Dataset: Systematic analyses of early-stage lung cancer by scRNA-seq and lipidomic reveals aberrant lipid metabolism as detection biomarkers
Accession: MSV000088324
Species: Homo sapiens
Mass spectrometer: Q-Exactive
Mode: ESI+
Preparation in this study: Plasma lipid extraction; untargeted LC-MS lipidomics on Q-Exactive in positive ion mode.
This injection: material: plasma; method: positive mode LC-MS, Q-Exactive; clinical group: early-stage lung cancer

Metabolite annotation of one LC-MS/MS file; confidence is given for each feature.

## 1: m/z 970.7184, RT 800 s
81.0705|6% C6H9+
82.0658|10% C5H8N+
86.0972|8% C5H12N+
95.0859|7% C7H11+
146.9818|7%
184.0735|21% C9H12O4+•
252.2687|8% C17H34N+
262.2531|57% C18H32N+
263.2570|7%
264.2685|100% C18H34N+
265.2718|11%
282.2792|10% C18H36NO+
610.5932|8% C42H76NO+
628.6028|50%
629.6081|17%
834.5999|7% C44H84NO13+
952.7108|20% C54H98NO12+
953.7148|9%
ID: C54H100NO13+; most likely C54H99NO13 as [M+H]+. No structure assigned. Likely class: Sphingolipids. (p = 0.98)

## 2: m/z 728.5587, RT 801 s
59.0613|63%
67.0551|22% C5H7+
69.0707|26% C5H9+
81.0706|31% C6H9+
83.0863|24% C6H11+
88.1126|15% C5H14N+
91.9323|19%
93.0705|12% C7H9+
95.0861|28% C7H11+
109.1017|12% C8H13+
184.0737|27% C5H15NO4P+
337.2736|18% C21H37O3+
339.2897|100% C21H39O3+
340.2924|19%
390.2777|36% C20H41NO4P+
391.2814|11%
427.2531|40% C22H38NO5P+•
587.5397|13% C39H71O3+
ID: Ion formula C41H79NO7P+; adduct and structure open. Likely class: Glycerophospholipids. (p = 0.99)

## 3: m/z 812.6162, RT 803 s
60.0816|3%
86.0971|17% C5H12N+
125.0001|11% C2H6O4P+
184.0736|100% C5H15NO4P+
185.0773|4%
812.6166|7% C46H87NO8P+ precursor
ID: [M+H]+ of PC 38:3, C46H86NO8P (rule-based lipid annotation).

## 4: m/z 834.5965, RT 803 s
60.0817|4%
67.0551|2%
71.0738|3%
71.0864|2%
81.0706|3%
86.0971|34% C5H12N+
93.0706|3%
95.0861|3%
125.0002|10% C2H6O4P+
146.9820|29%
184.0736|100% C5H15NO4P+
185.0773|4%
651.5322|6%
775.5246|6%
834.5989|25% C48H85NO8P+ precursor
ID: Lipid PC 40:6 (C48H84NO8P, [M+H]+); chains and positions are not fixed. (p = 0.97)

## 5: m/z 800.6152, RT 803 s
60.0816|4%
86.0971|17% C5H12N+
125.0002|10% C2H6O4P+
184.0736|100% C5H15NO4P+
185.0771|6%
800.6190|6% C45H87NO8P+ precursor
ID: Ion formula C45H87NO8P+; adduct and structure open. Likely class: Glycerophospholipids. (p = 1.00)
